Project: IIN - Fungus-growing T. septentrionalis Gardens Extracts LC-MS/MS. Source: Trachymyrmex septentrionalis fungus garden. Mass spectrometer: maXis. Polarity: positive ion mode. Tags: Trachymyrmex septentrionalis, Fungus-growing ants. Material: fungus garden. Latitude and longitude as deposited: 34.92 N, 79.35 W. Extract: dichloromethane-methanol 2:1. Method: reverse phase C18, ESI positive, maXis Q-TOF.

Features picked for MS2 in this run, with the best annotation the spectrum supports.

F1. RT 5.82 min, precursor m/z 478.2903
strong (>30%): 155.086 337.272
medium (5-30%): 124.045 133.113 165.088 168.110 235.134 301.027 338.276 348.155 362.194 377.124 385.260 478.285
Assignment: [M+H]+ of LPE 18:2, C23H44NO7P (rule-based lipid annotation).
Peaks: 348.155: C15H27NO6P+ | 337.272: C21H37O3+ | 235.134: C14H19O3+ | 155.086: C12H11+

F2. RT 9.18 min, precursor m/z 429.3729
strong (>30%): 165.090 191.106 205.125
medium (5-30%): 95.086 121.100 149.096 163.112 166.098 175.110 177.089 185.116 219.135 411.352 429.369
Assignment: Composition C29H49O2+; not identified further. (p = 0.97).
Peaks: 429.369: C29H49O2+ (precursor) | 191.106: C12H15O2+ | 177.089: C11H13O2+ | 165.090: C10H13O2+ | 163.112: C11H15O+ | 149.096: C10H13O+ | 121.100: C9H13+ | 95.086: C7H11+

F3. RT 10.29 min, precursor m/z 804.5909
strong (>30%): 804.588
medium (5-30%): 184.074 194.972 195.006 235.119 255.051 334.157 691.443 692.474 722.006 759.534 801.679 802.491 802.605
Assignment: The ion is best explained as C47H83NO7P+.
Peaks: 804.588: C47H83NO7P+ (precursor) | 759.534: C45H76O7P+ (loss of C2H7N)

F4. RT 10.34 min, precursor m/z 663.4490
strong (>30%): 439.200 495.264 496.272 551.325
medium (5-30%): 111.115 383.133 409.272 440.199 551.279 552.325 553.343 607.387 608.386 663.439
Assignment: Tentative: Tris(2,4-di-tert-butylphenyl)phosphate (C42H63O4P, [M+H]+), c1c(C(C)(C)C)ccc(OP(=O)(Oc2ccc(C(C)(C)C)cc2C(C)(C)C)Oc2ccc(C(C)(C)C)cc2C(C)(C)C)c1C(C)(C)C, or a close isomer.
Peaks: 607.387: C38H56O4P+ (loss of C4H8) | 551.325: C34H48O4P+ | 495.264: C30H40O4P+ | 439.200: C26H32O4P+

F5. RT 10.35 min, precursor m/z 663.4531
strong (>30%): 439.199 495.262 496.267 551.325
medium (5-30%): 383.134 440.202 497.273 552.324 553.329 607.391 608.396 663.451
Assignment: Composition C42H64O4P+; not identified further. (p = 0.95).
Peaks: 663.451: C42H64O4P+ (precursor) | 607.391: C38H56O4P+ (loss of C4H8) | 551.325: C34H48O4P+ | 495.262: C30H40O4P+ | 439.199: C26H32O4P+

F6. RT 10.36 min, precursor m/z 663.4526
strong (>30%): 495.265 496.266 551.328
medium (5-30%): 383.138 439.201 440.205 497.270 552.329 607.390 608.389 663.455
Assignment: [M+H]+ of Tris(2,4-di-tert-butylphenyl)phosphate (C42H63O4P); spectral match. CC(C)(C)c1ccc(OP(=O)(Oc2ccc(C(C)(C)C)cc2C(C)(C)C)Oc2ccc(C(C)(C)C)cc2C(C)(C)C)c(C(C)(C)C)c1.
Peaks: 663.455: C42H64O4P+ (precursor) | 607.390: C38H56O4P+ (loss of C4H8) | 551.328: C34H48O4P+ | 495.265: C30H40O4P+ | 439.201: C26H32O4P+ | 383.138: C22H24O4P+
